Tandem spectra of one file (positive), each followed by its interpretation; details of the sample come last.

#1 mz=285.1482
107.0493[1.00] [C7H7O+ from *Cc1cccc(O)c1], 108.0526[0.08], 121.0649[0.11] [C8H9O+], 133.0650[0.33] [C9H9O+], 134.0683[0.04], 135.0806[0.05] [C9H11O+], 145.0653[0.02] [C10H9O+], 147.0806[0.21] [C10H11O+], 148.0840[0.02], 159.0807[0.19] [C11H11O+], 160.0841[0.02], 173.0963[0.05] [C12H13O+], 267.1379[0.09] [C18H19O2+ loss of H2O]
Assignment: [M+H-H2O]+ of Enterodiol (C18H22O4); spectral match. OCC(Cc1cccc(O)c1)C(CO)Cc1cccc(O)c1. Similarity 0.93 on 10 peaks. tR 3.1 min.

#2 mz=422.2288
70.0655[0.50] [C4H8N+], 72.0810[0.27] [C4H10N+], 83.0858[0.23] [C6H11+], 84.0810[0.39] [C5H10N+], 86.0966[0.58] [C5H12N+], 116.0707[0.15] [C5H10NO2+], 120.0810[0.24] [C8H10N+], 126.0914[0.35] [C7H12NO+], 147.0442[0.16] [C9H7O2+], 164.1073[0.50] [C10H14NO+], 166.0864[0.82] [C9H12NO2+], 168.1021[1.00] [C9H14NO2+], 180.1022[0.80] [C10H14NO2+], 202.0862[0.14] [C12H12NO2+], 206.1178[0.20] [C12H16NO2+], 208.0972[0.19] [C11H14NO3+], 220.0973[0.79] [C12H14NO3+], 224.1291[0.38] [C12H18NO3+], 237.1243[0.18] [C12H17N2O3+], 244.0976[0.15] [C14H14NO3+], 254.0699[0.23], 262.1070[0.30] [C14H16NO4+], 279.1342[0.15] [C14H19N2O4+], 280.1181[0.88] [C14H18NO5+], 293.1862[0.69] [C16H25N2O3+], 294.1884[0.16], 297.1434[0.40] [C14H21N2O5+], 327.1702[0.15] [C19H23N2O3+ loss of C2H9NO3], 333.1810[0.16] [C18H25N2O4+ loss of C3H7NO2], 341.1176[0.16], 349.2129[0.25] [C19H29N2O4+ loss of C2H3NO2], 359.1283[0.42], 376.2235[0.15] [C20H30N3O4+ loss of CH2O2], 387.1928[0.23] [C21H27N2O5+ loss of H2O + NH3], 405.2010[0.44] [C21H29N2O6+ loss of NH3], 422.2305[0.53] [C21H32N3O6+ (precursor)]
Assignment: C21H32N3O6+; most likely C21H31N3O6 as [M+H]+. No structure assigned. Likely class: Carboxylic acids and derivatives. tR 2.7 min.

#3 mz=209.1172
55.0184[0.13] [C3H3O+], 67.0547[0.26] [C5H7+], 69.0703[0.05] [C5H9+], 79.0546[0.10] [C6H7+], 81.0702[0.18] [C6H9+], 83.0494[0.44] [C5H7O+], 83.0856[0.05] [C6H11+], 84.9599[0.64], 91.0543[0.08] [C7H7+], 93.0700[0.24] [C7H9+], 95.0856[0.10] [C7H11+], 97.0649[0.11] [C6H9O+], 102.9703[0.10], 107.0857[0.16] [C8H11+], 109.1013[0.10] [C8H13+], 111.0442[1.00] [C6H7O2+ loss of C6H10O], 111.0805[0.38] [C7H11O+ loss of C5H6O2], 112.0475[0.07], 119.0856[0.09] [C9H11+ loss of C3H6O3], 121.1013[0.17] [C9H13+ loss of C3H4O3], 125.0598[0.06] [C7H9O2+ loss of C5H8O], 125.9864[0.13], 131.0856[0.09] [C10H11+ loss of C2H6O3], 135.1169[0.20] [C10H15+ loss of C2H2O3], 143.9969[0.26], 145.1014[0.21] [C11H13+ loss of CH2O2 + H2O], 149.0963[0.12] [C10H13O+ loss of C2H4O2], 150.0666[0.06], 153.1276[0.26] [C10H17O+ loss of C2O2], 163.1119[0.48] [C11H15O+ loss of CH2O2], 164.1163[0.07], 168.0766[0.06], 173.0964[0.10] [C12H13O+ loss of 2 H2O], 181.1225[0.27] [C11H17O2+ loss of CO], 191.1067[0.29] [C12H15O2+ loss of H2O], 209.1172[0.20] [C12H17O3+ (precursor)]
Assignment: The ion is C12H17O3+. tR 3.0 min.

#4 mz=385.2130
72.0811[0.44] [C4H10N+], 107.0492[0.17] [C7H7O+], 121.0649[0.07] [C8H9O+], 149.0599[0.19] [C9H9O2+], 180.1021[0.09] [C10H14NO2+], 181.1057[0.03], 182.0815[0.02], 219.1501[0.05] [C13H19N2O+], 220.1336[1.00] [C13H18NO2+], 221.1369[0.14], 237.1600[0.72] [C13H21N2O2+], 238.1634[0.11], 261.1343[0.05], 275.1640[0.05] [C17H23O3+], 385.2144[0.38] [C22H29N2O4+ (precursor)]
Assignment: The ion is C22H29N2O4+. tR 2.8 min.

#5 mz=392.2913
72.0811[0.02], 86.0966[0.03], 89.0598[0.03], 107.0492[0.10] [C7H7O+], 149.0235[0.02], 149.0599[0.04] [C9H9O2+], 170.1541[0.10] [C10H20NO+], 206.1178[1.00] [C12H16NO2+], 207.1212[0.13], 375.2629[0.02], 392.2912[0.73] [C22H38N3O3+ (precursor)]
Assignment: C22H38N3O3+; most likely C22H37N3O3 as [M+H]+. No structure assigned. tR 2.7 min.

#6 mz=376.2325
67.0546[0.18] [C5H7+], 81.0701[0.27] [C6H9+], 83.0859[0.15] [C6H11+], 93.0701[0.21] [C7H9+], 95.0856[0.27] [C7H11+], 97.1013[0.12] [C7H13+], 105.0704[0.12] [C8H9+], 107.0857[0.31] [C8H11+], 109.1013[0.18] [C8H13+], 110.0602[0.20] [C6H8NO+], 111.0444[0.16] [C6H7O2+], 119.0859[0.15] [C9H11+], 121.0651[0.13] [C8H9O+], 121.1012[0.24] [C9H13+], 125.0964[0.14] [C8H13O+], 128.0706[0.43] [C6H10NO2+], 131.0860[0.12] [C10H11+], 133.1015[0.17] [C10H13+], 145.1015[0.12] [C11H13+], 146.0813[0.30] [C6H12NO3+], 147.1171[0.15] [C11H15+], 149.1330[0.13] [C11H17+], 157.1014[0.13] [C12H13+], 180.1025[0.16] [C10H14NO2+], 250.1718[0.12], 251.1804[0.13], 322.1189[0.12], 322.2010[0.32] [C18H28NO4+ loss of 3 H2O], 331.1350[0.30], 334.0657[0.35], 335.0597[0.18], 340.2122[0.77] [C18H30NO5+ loss of 2 H2O], 341.2151[0.23], 358.2229[1.00] [C18H32NO6+ loss of H2O], 359.1844[0.23], 359.2265[0.27]
Assignment: C18H34NO7+; most likely C18H33NO7 as [M+H]+. No structure assigned. tR 3.1 min.

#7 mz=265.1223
86.0966[0.02], 105.0701[0.03], 107.0493[0.29] [C7H7O+], 121.0650[0.24] [C8H9O+], 122.0682[0.02], 133.0650[1.00] [C9H9O+], 134.0683[0.10], 145.0651[0.03], 157.0651[0.04] [C11H9O+], 171.0806[0.05] [C12H11O+ loss of C6H6O], 265.1229[0.25] [C18H17O2+ (precursor)]
Assignment: The ion is C18H17O2+. tR 2.9 min.

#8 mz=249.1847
55.0549[0.12] [C4H7+], 69.0704[0.11] [C5H9+], 79.0546[0.15] [C6H7+], 81.0702[0.62] [C6H9+], 83.0858[0.12] [C6H11+], 85.0651[0.11] [C5H9O+], 93.0700[0.63] [C7H9+], 95.0856[0.73] [C7H11+], 101.0599[0.11] [C5H9O2+], 105.0698[0.14] [C8H9+], 107.0856[0.79] [C8H11+], 109.1013[0.35] [C8H13+], 114.0915[0.17], 119.0857[0.21] [C9H11+], 121.1013[0.64] [C9H13+], 127.0754[0.10] [C7H11O2+], 133.1014[0.33] [C10H13+], 135.0807[0.12] [C9H11O+], 135.1170[1.00] [C10H15+], 136.1202[0.13], 147.1170[0.12] [C11H15+], 149.1327[0.16] [C11H17+], 153.0914[0.12] [C9H13O2+ loss of C7H12], 157.1015[0.11], 161.0963[0.39] [C11H13O+ loss of C5H12O], 175.1119[0.12] [C12H15O+ loss of C4H10O], 185.0484[0.26], 189.0910[0.10], 189.1641[0.27] [C14H21+ loss of C2H4O2], 193.1226[0.12] [C12H17O2+ loss of C4H8], 203.0591[0.27], 203.1434[0.14] [C14H19O+ loss of C2H6O], 213.1648[0.15] [C16H21+ loss of 2 H2O], 231.1389[0.13], 231.1740[0.23] [C16H23O+ loss of H2O], 249.1850[0.64] [C16H25O2+ (precursor)]
Assignment: The ion is C16H25O2+. tR 2.9 min.

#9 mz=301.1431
67.0546[0.07] [C5H7+], 81.0701[0.11] [C6H9+], 84.0810[0.08], 86.0967[0.07], 93.0699[0.10] [C7H9+], 95.0857[0.10] [C7H11+], 105.0700[0.06] [C8H9+], 107.0493[1.00] [C7H7O+], 107.0856[0.09] [C8H11+], 108.0528[0.07], 109.1013[0.08] [C8H13+], 119.0858[0.07] [C9H11+], 121.0649[0.17] [C8H9O+], 121.1015[0.09] [C9H13+], 123.0441[0.98] [C7H7O2+], 124.0477[0.07], 125.0600[0.08] [C7H9O2+], 131.0857[0.06] [C10H11+], 133.0650[0.20] [C9H9O+], 133.1015[0.08] [C10H13+], 135.0803[0.11] [C9H11O+], 135.1166[0.07] [C10H15+], 137.0599[0.10] [C8H9O2+], 147.0806[0.19] [C10H11O+], 149.0600[0.46] [C9H9O2+], 159.0807[0.40] [C11H11O+], 161.0961[0.07] [C11H13O+], 163.0756[0.24] [C10H11O2+], 175.0756[0.32] [C11H11O2+], 177.0913[0.06] [C11H13O2+], 189.0915[0.08] [C12H13O2+], 249.1850[0.18], 266.2112[0.13], 283.1329[0.63] [C18H19O3+ loss of H2O], 284.1359[0.15], 284.2218[0.53]
Assignment: The ion is C18H21O4+. tR 2.6 min.

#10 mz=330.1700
67.0546[0.31] [C5H7+], 79.0544[0.36] [C6H7+], 81.0701[0.69] [C6H9+], 91.0544[0.35] [C7H7+], 93.0700[0.46] [C7H9+], 95.0856[0.60] [C7H11+], 99.0808[0.29] [C6H11O+], 105.0700[0.44] [C8H9+], 107.0856[0.58] [C8H11+], 109.1012[0.33] [C8H13+], 119.0855[0.41] [C9H11+], 121.0649[0.48] [C8H9O+], 121.1012[0.36] [C9H13+], 125.0963[0.75] [C8H13O+], 131.0857[0.38] [C10H11+], 133.0647[0.33] [C9H9O+], 133.1010[0.42] [C10H13+], 135.0802[0.33] [C9H11O+], 145.1015[0.41] [C11H13+], 147.0806[0.62] [C10H11O+], 147.1171[0.53] [C11H15+], 157.1015[0.46] [C12H13+], 159.1171[0.36] [C12H15+], 161.0962[1.00] [C11H13O+], 171.1169[0.65] [C13H15+], 175.1118[0.36] [C12H15O+], 189.1271[0.46] [C13H17O+], 199.1121[0.39] [C14H15O+], 217.1230[0.60] [C14H17O2+], 221.1533[0.43] [C14H21O2+], 235.1325[0.32] [C14H19O3+ loss of C5H5NO], 267.1745[0.88], 285.1845[0.63], 311.2009[0.29], 313.1456[0.51] [C19H21O4+ loss of NH3], 313.1796[0.34]
Assignment: The ion is C19H24NO4+. tR 3.1 min.

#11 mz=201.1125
67.0546[0.05] [C5H7+], 91.0543[0.11] [C7H7+], 93.0700[0.08] [C7H9+], 95.0856[0.15] [C7H11+], 101.0234[0.06] [C4H5O3+], 109.1012[0.13] [C8H13+ loss of C2H4O4], 119.0856[0.84] [C9H11+ loss of CH6O4], 120.0889[0.09], 128.9507[0.06], 129.0384[0.04], 132.0808[0.02], 137.0962[1.00] [C9H13O+ loss of CH2O2 + H2O], 138.0439[0.04], 138.0995[0.10], 146.9612[0.03], 147.0490[0.02], 147.0805[0.18] [C10H11O+ loss of 3 H2O], 155.1067[0.12] [C9H15O2+ loss of CH2O2], 158.9619[0.03], 159.0919[0.10], 165.0912[0.21] [C10H13O2+ loss of 2 H2O], 166.0946[0.03], 183.1019[0.08] [C10H15O3+ loss of H2O], 201.1125[0.23] [C10H17O4+ (precursor)]
Assignment: The ion is C10H17O4+. tR 2.9 min.

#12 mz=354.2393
55.0548[0.10] [C4H7+], 70.0656[0.04] [C4H8N+], 75.0266[0.05], 81.0702[0.11] [C6H9+], 83.0858[0.24] [C6H11+], 84.0810[0.08] [C5H10N+], 86.0968[0.07] [C5H12N+], 93.0700[0.06] [C7H9+], 95.0857[0.05] [C7H11+], 107.0857[0.04] [C8H11+], 109.1013[0.05] [C8H13+], 119.0856[0.05] [C9H11+], 121.1012[0.08] [C9H13+], 126.0551[0.06] [C6H8NO2+], 126.0915[1.00] [C7H12NO+], 127.0948[0.05], 128.0706[0.05] [C6H10NO2+], 131.0854[0.05] [C10H11+], 133.1014[0.05] [C10H13+], 134.0965[0.22] [C9H12N+], 145.1011[0.08] [C11H13+], 147.1173[0.05] [C11H15+], 166.0865[0.30] [C9H12NO2+], 184.0968[0.10] [C9H14NO3+], 197.1316[0.05] [C15H17+], 237.1608[0.10] [C13H21N2O2+], 255.2100[0.05], 273.1466[0.05], 280.1193[0.05], 291.1701[0.96] [C16H23N2O3+ loss of C2H9NO], 292.1730[0.19], 295.1631[0.06], 309.1806[0.44] [C16H25N2O4+ loss of C2H7N], 310.1836[0.07], 336.1780[0.06], 337.1607[0.12]
Assignment: The ion is C18H32N3O4+. tR 2.8 min.

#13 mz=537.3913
70.0656[0.04], 72.0813[0.03], 81.0702[0.03], 84.0810[1.00] [C5H10N+], 85.0650[0.03], 85.0843[0.05], 86.0965[0.07] [C5H12N+], 89.0599[0.04], 95.0855[0.03], 107.0856[0.04] [C8H11+], 109.1012[0.03], 121.1014[0.03], 129.1023[0.74] [C6H13N2O+], 130.0864[0.53] [C6H12NO2+], 133.0861[0.03], 133.1015[0.04] [C10H13+], 137.0602[0.03], 145.1012[0.04], 147.1129[0.40] [C6H15N2O2+], 159.1171[0.03], 167.0559[0.03], 180.1017[0.07] [C10H14NO2+], 299.0609[0.05], 337.2516[0.03], 501.3680[0.08] [C30H49N2O4+ loss of 2 H2O], 502.3737[0.04], 519.3804[0.17] [C30H51N2O5+ loss of H2O], 520.3813[0.08], 537.3910[0.66] [C30H53N2O6+ (precursor)]
Assignment: C30H53N2O6+; most likely C30H52N2O6 as [M+H]+. No structure assigned. Likely class: Steroids and steroid derivatives. tR 3.0 min.
Candidates for C30H52N2O6 [M+H]+, with the chance of each: Lys-bMCA, CC(CCC(=O)NC(CCCCN)C(=O)O)C1CCC2C3C(O)C(O)C4CC(O)CCC4(C)C3CCC12C (in silico): 0.07 | Lys-CA, CC(CCC(=O)NC(CCCCN)C(=O)O)C1CCC2C3C(O)CC4CC(O)CCC4(C)C3CC(O)C12C: 0.05 | not listed: 0.88

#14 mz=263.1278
55.0548[0.03], 99.0442[0.04], 165.0550[0.03], 175.0756[0.02], 175.1118[0.03], 188.0832[0.03], 189.0911[0.05] [C12H13O2+ loss of C3H6O2], 199.1123[0.03], 202.0986[0.02], 203.1068[1.00] [C13H15O2+ loss of C2H4O2], 203.1444[0.02], 204.1103[0.16], 217.1227[0.21] [C14H17O2+ loss of CH2O2], 218.1262[0.04], 227.1071[0.06] [C15H15O2+ loss of 2 H2O], 245.1173[0.29] [C15H17O3+ loss of H2O], 245.1537[0.02], 246.1207[0.06], 263.1278[0.08] [C15H19O4+ (precursor)]
Assignment: The ion is C15H19O4+. tR 3.1 min.

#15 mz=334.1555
95.0856[0.02], 107.0856[0.02], 109.1013[0.02], 121.1012[0.02], 130.0652[1.00] [C9H8N+], 131.0687[0.10], 133.1012[0.02], 144.0809[0.22] [C10H10N+], 145.0844[0.02], 147.1170[0.02], 149.0962[0.02], 188.0707[0.13] [C11H10NO2+], 205.0974[0.07] [C11H13N2O2+], 217.0975[0.08] [C12H13N2O2+], 269.1902[0.03], 287.1997[0.02], 315.1950[0.02]
Assignment: [M+H]+ of C20H19N3O2; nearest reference c12ccccc1c(CC(NCc1c[nH]c3ccccc13)C(=O)O)c[nH]2, or a close isomer. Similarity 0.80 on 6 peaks. tR 2.9 min.

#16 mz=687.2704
55.0547[0.03], 70.0655[0.08] [C4H8N+], 72.0811[0.07] [C4H10N+], 83.0857[0.08] [C6H11+], 86.0966[0.13] [C5H12N+], 120.0807[0.02], 126.0916[0.06] [C7H12NO+], 129.1023[0.02], 180.1022[0.15] [C10H14NO2+], 269.1296[0.02], 271.1073[0.02], 297.1229[0.76], 298.1256[0.13], 299.1393[0.03], 303.1691[0.02], 404.1959[0.03], 464.2180[1.00], 465.2214[0.29], 589.3030[0.41] [C31H46N2O7P+ loss of H2O4S], 590.3038[0.14]
Assignment: Level 4: C31H48N2O11PS+. tR 2.8 min.

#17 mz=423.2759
81.0701[0.14] [C6H9+], 93.0698[0.15] [C7H9+], 95.0857[0.21] [C7H11+], 101.0599[0.10], 105.0698[0.10] [C8H9+], 107.0857[0.20] [C8H11+], 109.1010[0.14] [C8H13+], 119.0853[0.13] [C9H11+], 121.1015[0.14] [C9H13+], 125.0962[0.11] [C8H13O+], 131.0857[0.10] [C10H11+], 133.1015[0.15] [C10H13+], 145.1017[0.13] [C11H13+], 147.1170[0.16] [C11H15+], 157.1015[0.12] [C12H13+], 159.1174[0.17] [C12H15+], 161.1329[0.10] [C12H17+], 164.0706[0.13], 182.0811[0.14], 197.1335[0.12] [C15H17+], 211.1486[0.14] [C16H19+], 243.1382[0.09], 305.2259[0.16], 323.2365[0.35], 333.2210[0.21] [C24H29O+ loss of H10O5], 341.2480[0.27], 351.2325[0.70] [C24H31O2+ loss of H8O4], 352.2355[0.19], 359.2583[0.11], 369.2430[1.00] [C24H33O3+ loss of 3 H2O], 370.2456[0.28], 371.2600[0.13], 387.2538[0.48] [C24H35O4+ loss of 2 H2O], 388.2560[0.12], 405.2655[0.21] [C24H37O5+ loss of H2O], 406.2652[0.11]
Assignment: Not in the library, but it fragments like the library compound (CC(CCC(=O)O)C1CCC2C3C(=O)C(O)C4CC(O)CCC4(C)C3CCC12C) offset by +15.9949 = +O. Likely C24H38O6, observed as [M+H]+. The scaffold is a hypothesis. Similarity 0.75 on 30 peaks. tR 3.1 min.

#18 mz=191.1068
55.0183[0.05] [C3H3O+], 56.9653[0.04], 67.0546[0.09] [C5H7+], 79.0545[0.09] [C6H7+], 81.0702[0.09] [C6H9+], 91.0543[0.15] [C7H7+], 93.0700[0.14] [C7H9+ loss of C5H6O2], 97.0651[0.04] [C6H9O+ loss of C6H6O], 105.0700[0.10] [C8H9+ loss of C4H6O2], 107.0856[0.18] [C8H11+ loss of C4H4O2], 111.0442[0.03], 117.0699[0.08] [C9H9+ loss of C3H6O2], 119.0856[0.13] [C9H11+ loss of C3H4O2], 121.0651[0.05] [C8H9O+ loss of C4H6O], 121.1012[0.20] [C9H13+ loss of C3H2O2], 128.0193[0.05], 129.0704[0.05] [C10H9+ loss of C2H6O2], 131.0856[0.29] [C10H11+ loss of C2H4O2], 132.0890[0.04], 135.0803[0.03], 135.1168[0.19] [C10H15+ loss of C2O2], 139.9821[0.05], 145.0649[0.04] [C10H9O+ loss of C2H6O], 145.1013[0.60] [C11H13+ loss of CH2O2], 146.1047[0.08], 147.1169[0.15] [C11H15+ loss of CO2], 149.0963[0.16] [C10H13O+ loss of C2H2O], 155.0855[0.06] [C12H11+ loss of 2 H2O], 162.0547[0.05], 163.1119[0.93] [C11H15O+ loss of CO], 164.1157[0.08], 167.9770[0.08], 173.0962[0.37] [C12H13O+ loss of H2O], 174.0997[0.06], 181.1226[0.08], 191.1068[1.00] [C12H15O2+ (precursor)]
Assignment: The ion is C12H15O2+. tR 3.0 min.

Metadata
Organism or sample type: Rattus norvegicus
Mass spectrometer: Q Exactive
Study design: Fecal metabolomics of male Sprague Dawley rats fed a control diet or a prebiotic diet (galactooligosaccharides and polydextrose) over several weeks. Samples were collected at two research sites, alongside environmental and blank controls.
This injection: material: feces
Study: ONR RatStudy
Tags: Sleep Deprivation
Accession: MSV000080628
